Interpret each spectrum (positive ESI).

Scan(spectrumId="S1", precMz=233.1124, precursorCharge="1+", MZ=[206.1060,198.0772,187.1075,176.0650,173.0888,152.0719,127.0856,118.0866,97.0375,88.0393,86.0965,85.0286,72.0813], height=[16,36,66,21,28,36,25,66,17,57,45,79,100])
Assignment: Ion C9H17N2O5+, likely [M+H]+ of C9H16N2O5; structure open. Class: Carboxylic acids and derivatives. Retention time: 1.2 min. CE 40.
Possible structures for C9H16N2O5 [M+H]+ (probability): Aspartyl-Valine, CC(C)C(NC(=O)C(N)CC(=O)O)C(=O)O 0.18; not listed 0.82
Fragment ions: 198.0772 = C9H12NO4+ loss of H2O + NH3; 187.1075 = C8H15N2O3+ loss of CH2O2; 118.0866 = C5H12NO2+; 88.0393 = C3H6NO2+; 86.0965 = C5H12N+; 85.0286 = C4H5O2+; 72.0813 = C4H10N+

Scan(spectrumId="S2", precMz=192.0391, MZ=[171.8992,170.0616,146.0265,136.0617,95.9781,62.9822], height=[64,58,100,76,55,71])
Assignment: No confident match or formula. Retention time: 1.2 min. CE 40.

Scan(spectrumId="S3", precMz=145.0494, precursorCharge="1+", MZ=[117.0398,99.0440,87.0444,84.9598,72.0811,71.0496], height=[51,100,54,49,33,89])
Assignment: The ion is C6H9O4+. Retention time: 1.1 min. CE 40.
Fragment ions: 99.0440 = C5H7O2+ loss of CH2O2; 87.0444 = C4H7O2+ loss of C2H2O2; 71.0496 = C4H7O+ loss of C2H2O3

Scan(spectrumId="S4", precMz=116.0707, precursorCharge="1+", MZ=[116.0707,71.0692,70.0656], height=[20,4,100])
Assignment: [M+H]+ of C5H9NO2: Proline, O=C(O)C1CCCN1. Class: Carboxylic acids and derivatives. Retention time: 1.1 min. CE 40.
Possible structures for C5H9NO2 [M+H]+ (probability): Proline, O=C(O)C1CCCN1 0.92; not listed 0.08
Fragment ions: 116.0707 = C5H10NO2+ precursor; 70.0656 = C4H8N+ pyrrolinium (proline/pyrrolidine immonium)

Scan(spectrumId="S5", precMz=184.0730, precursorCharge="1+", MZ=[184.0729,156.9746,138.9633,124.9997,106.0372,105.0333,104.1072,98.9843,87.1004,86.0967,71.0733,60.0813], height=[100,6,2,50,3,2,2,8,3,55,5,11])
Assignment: Putatively Phosphocholine (C5H15NO4P, [M]+): C[N+](C)(C)CCOP(=O)(O)O. Compound class: Organonitrogen compounds. Retention time: 1.2 min. CE 40.
Fragment ions: 184.0729 = C5H15NO4P+ precursor; 124.9997 = C2H6O4P+ loss of C3H9N; 104.1072 = C5H14NO+ choline; 98.9843 = H4O4P+ loss of C5H11N; 86.0967 = C5H12N+ loss of H3PO4; 60.0813 = C3H10N+ protonated trimethylamine

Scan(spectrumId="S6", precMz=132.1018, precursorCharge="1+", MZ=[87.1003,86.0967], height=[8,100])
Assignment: Ion C6H14NO2+, likely [M+H]+ of C6H13NO2; structure open. Class: Carboxylic acids and derivatives. Retention time: 1.2 min. CE 40.
Possible structures for C6H13NO2 [M+H]+ (probability): Leucine, CC(C)CC(N)C(=O)O 0.28; Isoleucine, CCC(C)C(N)C(=O)O 0.08; not listed 0.64
Fragment ions: 86.0967 = C5H12N+ loss of CH2O2

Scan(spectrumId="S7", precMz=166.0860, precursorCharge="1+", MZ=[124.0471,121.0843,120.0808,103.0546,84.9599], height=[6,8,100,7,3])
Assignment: Level 2: Phenylalanine | C9H11NO2 | [M+H]+ | NC(Cc1ccccc1)C(=O)O. Belongs to Organic acids and derivatives > Carboxylic acids and derivatives. Retention time: 1.1 min. CE 40.
Fragment ions: 120.0808 = C8H10N+ loss of CH2O2; 103.0546 = C8H7+ loss of CH5NO2

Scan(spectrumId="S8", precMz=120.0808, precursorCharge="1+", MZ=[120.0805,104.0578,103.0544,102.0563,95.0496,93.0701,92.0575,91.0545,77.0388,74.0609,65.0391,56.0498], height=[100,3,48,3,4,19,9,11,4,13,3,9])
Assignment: The ion is C8H10N+. May be an in-source fragment. Retention time: 1.1 min. CE 40.
Fragment ions: 120.0805 = C8H10N+ precursor; 103.0544 = C8H7+ loss of NH3; 93.0701 = C7H9+ loss of HCN; 91.0545 = C7H7+ loss of CH3N; 77.0388 = C6H5+ loss of C2H5N; 65.0391 = C5H5+ loss of C3H5N; 56.0498 = C3H6N+ loss of C5H4

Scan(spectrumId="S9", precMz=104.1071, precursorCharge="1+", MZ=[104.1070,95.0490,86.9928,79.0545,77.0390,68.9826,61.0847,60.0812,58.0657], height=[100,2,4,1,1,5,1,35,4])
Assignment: The ion is C5H14NO+. Class: Organonitrogen compounds. May be an in-source fragment. Retention time: 1.2 min. CE 40.
Fragment ions: 104.1070 = C5H14NO+ precursor; 60.0812 = C3H10N+ loss of C2H4O; 58.0657 = C3H8N+ loss of C2H6O

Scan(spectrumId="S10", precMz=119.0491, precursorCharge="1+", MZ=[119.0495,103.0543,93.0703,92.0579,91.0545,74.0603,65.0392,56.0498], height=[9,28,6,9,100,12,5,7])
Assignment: The ion is C8H7O+. May be an in-source fragment. Retention time: 1.2 min. CE 40.
Fragment ions: 119.0495 = C8H7O+ precursor; 91.0545 = C7H7+ loss of CO; 65.0392 = C5H5+ loss of C3H2O

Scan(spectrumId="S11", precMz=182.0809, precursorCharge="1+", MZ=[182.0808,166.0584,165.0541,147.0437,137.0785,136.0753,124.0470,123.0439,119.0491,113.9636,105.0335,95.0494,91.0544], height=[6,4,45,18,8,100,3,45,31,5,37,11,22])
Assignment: The ion is C9H12NO3+. Class: Carboxylic acids and derivatives. Retention time: 1.2 min. CE 40.
Fragment ions: 182.0808 = C9H12NO3+ precursor; 165.0541 = C9H9O3+ loss of NH3; 147.0437 = C9H7O2+ loss of H2O + NH3; 136.0753 = C8H10NO+ loss of CH2O2; 123.0439 = C7H7O2+ loss of C2H5NO; 119.0491 = C8H7O+ loss of CH5NO2; 105.0335 = C7H5O+ loss of C2H7NO2; 95.0494 = C6H7O+ loss of C3H5NO2; 91.0544 = C7H7+ loss of C2H5NO3

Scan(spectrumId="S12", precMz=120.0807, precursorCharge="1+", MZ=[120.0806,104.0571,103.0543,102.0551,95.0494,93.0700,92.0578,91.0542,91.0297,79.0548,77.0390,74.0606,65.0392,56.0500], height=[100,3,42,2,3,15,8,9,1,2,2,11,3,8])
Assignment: The ion is C8H10N+. May be an in-source fragment. Retention time: 1.2 min. CE 40.
Fragment ions: 120.0806 = C8H10N+ precursor; 103.0543 = C8H7+ loss of NH3; 93.0700 = C7H9+ loss of HCN; 91.0542 = C7H7+ loss of CH3N; 79.0548 = C6H7+ loss of C2H3N; 77.0390 = C6H5+ loss of C2H5N; 65.0392 = C5H5+ loss of C3H5N; 56.0500 = C3H6N+ loss of C5H4

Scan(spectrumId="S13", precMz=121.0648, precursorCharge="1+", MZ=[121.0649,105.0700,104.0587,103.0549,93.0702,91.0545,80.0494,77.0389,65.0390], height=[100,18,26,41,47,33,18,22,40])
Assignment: The ion is C8H9O+. Retention time: 1.2 min. CE 40.
Fragment ions: 121.0649 = C8H9O+ precursor; 103.0549 = C8H7+ loss of H2O; 93.0702 = C7H9+ loss of CO; 91.0545 = C7H7+ loss of CH2O; 77.0389 = C6H5+ loss of C2H4O; 65.0390 = C5H5+ loss of C3H4O

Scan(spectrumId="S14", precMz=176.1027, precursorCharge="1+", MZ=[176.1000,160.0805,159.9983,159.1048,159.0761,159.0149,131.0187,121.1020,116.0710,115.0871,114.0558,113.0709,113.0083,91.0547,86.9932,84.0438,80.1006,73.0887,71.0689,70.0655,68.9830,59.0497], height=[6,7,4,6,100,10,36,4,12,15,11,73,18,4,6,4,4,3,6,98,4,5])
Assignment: [M+H]+ of C6H13N3O3: Citrulline, NC(=O)NCCCC(N)C(=O)O. Class: Carboxylic acids and derivatives. Retention time: 1.2 min. CE 40.
Possible structures for C6H13N3O3 [M+H]+ (probability): Citrulline, NC(=O)NCCCC(N)C(=O)O 0.95; not listed 0.05
Fragment ions: 159.0761 = C6H11N2O3+ loss of NH3; 116.0710 = C5H10NO2+ (*CCCC(N)C(=O)O); 115.0871 = C5H11N2O+ loss of CH3NO2; 114.0558 = C5H8NO2+ loss of CH6N2O; 113.0709 = C5H9N2O+ loss of CH5NO2; 70.0655 = C4H8N+; 59.0497 = C3H7O+

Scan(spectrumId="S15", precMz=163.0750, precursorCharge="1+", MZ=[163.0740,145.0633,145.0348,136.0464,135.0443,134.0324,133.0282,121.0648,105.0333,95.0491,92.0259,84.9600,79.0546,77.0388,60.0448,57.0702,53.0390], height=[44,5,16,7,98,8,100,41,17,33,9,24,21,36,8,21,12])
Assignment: The ion is C10H11O2+. Retention time: 1.1 min. CE 40.
Possible structures for C10H12O3 [M+H-H2O]+ (probability): Ethyl 4-methoxybenzoate, CCOC(=O)c1ccc(OC)cc1 0.36; not listed 0.64
Fragment ions: 163.0740 = C10H11O2+ precursor; 135.0443 = C8H7O2+ loss of C2H4; 133.0282 = C8H5O2+ loss of C2H6; 121.0648 = C8H9O+ loss of C2H2O; 105.0333 = C7H5O+ loss of C3H6O; 95.0491 = C6H7O+ loss of C4H4O; 79.0546 = C6H7+ loss of C4H4O2; 77.0388 = C6H5+ loss of C4H6O2; 53.0390 = C4H5+

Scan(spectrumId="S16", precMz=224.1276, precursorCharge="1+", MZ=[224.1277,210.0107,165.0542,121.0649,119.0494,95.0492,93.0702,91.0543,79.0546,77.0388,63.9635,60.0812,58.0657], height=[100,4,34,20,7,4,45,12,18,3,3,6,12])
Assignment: The ion is C12H18NO3+. Retention time: 1.2 min. CE 40.
Possible structures for C12H18NO3 [M]+ (probability): tyrosine betaine, C[N+](C)(C)C(Cc1ccc(O)cc1)C(=O)O 0.10; C[N+](C)(C)CC(OC(=O)O)c1ccccc1 (in silico) 0.05; not listed 0.85
Fragment ions: 224.1277 = C12H18NO3+ precursor; 165.0542 = C9H9O3+ loss of C3H9N; 121.0649 = C8H9O+; 119.0494 = C8H7O+; 95.0492 = C6H7O+; 93.0702 = C7H9+; 91.0543 = C7H7+; 79.0546 = C6H7+; 77.0388 = C6H5+; 60.0812 = C3H10N+; 58.0657 = C3H8N+

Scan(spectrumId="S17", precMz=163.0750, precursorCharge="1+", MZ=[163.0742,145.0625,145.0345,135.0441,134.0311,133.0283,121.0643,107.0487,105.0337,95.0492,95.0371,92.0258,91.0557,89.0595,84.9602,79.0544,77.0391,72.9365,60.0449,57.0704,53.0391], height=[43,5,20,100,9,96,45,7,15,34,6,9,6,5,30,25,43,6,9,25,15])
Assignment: The ion is C10H11O2+. May be an in-source fragment. Retention time: 1.2 min. CE 40.
Fragment ions: 163.0742 = C10H11O2+ precursor; 135.0441 = C8H7O2+ loss of C2H4; 133.0283 = C8H5O2+ loss of C2H6; 121.0643 = C8H9O+ loss of C2H2O; 107.0487 = C7H7O+ loss of C3H4O; 105.0337 = C7H5O+ loss of C3H6O; 95.0492 = C6H7O+ loss of C4H4O; 79.0544 = C6H7+ loss of C4H4O2; 77.0391 = C6H5+ loss of C4H6O2; 53.0391 = C4H5+

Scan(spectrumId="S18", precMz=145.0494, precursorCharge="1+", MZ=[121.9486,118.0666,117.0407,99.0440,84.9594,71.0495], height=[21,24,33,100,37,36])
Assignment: The ion is C6H9O4+. Retention time: 1.2 min. CE 40.
Fragment ions: 99.0440 = C5H7O2+ loss of CH2O2; 71.0495 = C4H7O+ loss of C2H2O3

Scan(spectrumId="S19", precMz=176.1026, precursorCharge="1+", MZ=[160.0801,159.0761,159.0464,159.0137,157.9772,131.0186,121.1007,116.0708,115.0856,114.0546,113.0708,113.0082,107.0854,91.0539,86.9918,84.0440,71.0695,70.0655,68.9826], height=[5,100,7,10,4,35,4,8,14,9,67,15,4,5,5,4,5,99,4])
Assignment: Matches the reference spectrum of Citrulline. Formula C6H13N3O3, ion [M+H]+, structure NC(=O)NCCCC(N)C(=O)O. Compound class: Carboxylic acids and derivatives. Retention time: 1.2 min. CE 40.
Fragment ions: 159.0761 = C6H11N2O3+ loss of NH3; 116.0708 = C5H10NO2+ (*CCCC(N)C(=O)O); 114.0546 = C5H8NO2+ loss of CH6N2O; 113.0708 = C5H9N2O+ loss of CH5NO2; 70.0655 = C4H8N+

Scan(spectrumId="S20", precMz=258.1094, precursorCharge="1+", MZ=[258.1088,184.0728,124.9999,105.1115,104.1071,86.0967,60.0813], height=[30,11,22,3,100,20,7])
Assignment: [M]+, C8H21NO6P, C[N+](C)(C)CCOP(=O)(O)OCC(O)CO, Glycero-3-phosphocholine [level 2]. (Lipids and lipid-like molecules > Glycerophospholipids). Retention time: 1.2 min. CE 40.
Fragment ions: 258.1088 = C8H21NO6P+ precursor; 184.0728 = C5H15NO4P+ loss of C3H6O2; 124.9999 = C2H6O4P+; 104.1071 = C5H14NO+; 86.0967 = C5H12N+; 60.0813 = C3H10N+

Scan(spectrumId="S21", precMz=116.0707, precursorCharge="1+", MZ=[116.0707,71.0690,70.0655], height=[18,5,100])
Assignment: The ion is C5H10NO2+. Class: Carboxylic acids and derivatives. Retention time: 1.2 min. CE 40.
Possible structures for C5H9NO2 [M+H]+ (probability): Proline, O=C(O)C1CCCN1 0.34; 2-amino-3-methylbut-3-enoic acid, C=C(C)C(N)C(=O)O 0.04; Allylglycine, C=CCC(N)C(=O)O 0.03; not listed 0.59
Fragment ions: 116.0707 = C5H10NO2+ precursor; 70.0655 = C4H8N+ loss of CH2O2

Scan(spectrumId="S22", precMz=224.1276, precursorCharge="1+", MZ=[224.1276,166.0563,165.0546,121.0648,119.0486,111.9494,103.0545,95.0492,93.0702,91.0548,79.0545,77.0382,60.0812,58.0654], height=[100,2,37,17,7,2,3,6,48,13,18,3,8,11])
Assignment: The ion is C12H18NO3+. Retention time: 1.1 min. CE 40.
Possible structures for C12H18NO3 [M]+ (probability): tyrosine betaine, C[N+](C)(C)C(Cc1ccc(O)cc1)C(=O)O 0.10; C[N+](C)(C)CC(OC(=O)O)c1ccccc1 (in silico) 0.05; not listed 0.85
Fragment ions: 224.1276 = C12H18NO3+ precursor; 165.0546 = C9H9O3+ loss of C3H9N; 121.0648 = C8H9O+; 119.0486 = C8H7O+; 103.0545 = C8H7+; 95.0492 = C6H7O+; 93.0702 = C7H9+; 91.0548 = C7H7+; 79.0545 = C6H7+; 77.0382 = C6H5+; 60.0812 = C3H10N+; 58.0654 = C3H8N+

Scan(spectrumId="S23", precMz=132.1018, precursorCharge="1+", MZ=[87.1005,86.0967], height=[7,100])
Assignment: Ion C6H14NO2+, likely [M+H]+ of C6H13NO2; structure open. Class: Carboxylic acids and derivatives. Retention time: 1.2 min. CE 40.
Possible structures for C6H13NO2 [M+H]+ (probability): Leucine, CC(C)CC(N)C(=O)O 0.28; Isoleucine, CCC(C)C(N)C(=O)O 0.08; not listed 0.64
Fragment ions: 86.0967 = C5H12N+ loss of CH2O2

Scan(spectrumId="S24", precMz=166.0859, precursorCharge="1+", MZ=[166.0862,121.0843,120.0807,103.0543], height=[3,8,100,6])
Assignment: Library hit: Phenylalanine; C9H11NO2; [M+H]+; NC(Cc1ccccc1)C(=O)O. Compound class: Organic acids and derivatives > Carboxylic acids and derivatives. Retention time: 1.2 min. CE 40.
Fragment ions: 166.0862 = C9H12NO2+ precursor; 120.0807 = C8H10N+ loss of CH2O2; 103.0543 = C8H7+ loss of CH5NO2

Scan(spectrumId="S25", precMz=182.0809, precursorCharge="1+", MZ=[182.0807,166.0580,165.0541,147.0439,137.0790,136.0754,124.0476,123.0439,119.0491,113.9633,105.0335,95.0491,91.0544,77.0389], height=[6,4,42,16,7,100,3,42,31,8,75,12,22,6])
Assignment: The ion is C9H12NO3+. Retention time: 1.2 min. CE 40.
Fragment ions: 182.0807 = C9H12NO3+ precursor; 165.0541 = C9H9O3+ loss of NH3; 147.0439 = C9H7O2+ loss of H2O + NH3; 136.0754 = C8H10NO+ loss of CH2O2; 123.0439 = C7H7O2+ loss of C2H5NO; 119.0491 = C8H7O+ loss of CH5NO2; 105.0335 = C7H5O+ loss of C2H7NO2; 95.0491 = C6H7O+ loss of C3H5NO2; 91.0544 = C7H7+ loss of C2H5NO3; 77.0389 = C6H5+

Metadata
Organism: Homo sapiens
Mass spectrometer: Thermo Q Exactive HF-X Orbitrap
Genotype: non-targeting control shRNA
Strain: SNU-668 Erastin-resistant
Material: gastric cancer cells
Method: positive ion mode
Sample metadata: sample source: NC3
Data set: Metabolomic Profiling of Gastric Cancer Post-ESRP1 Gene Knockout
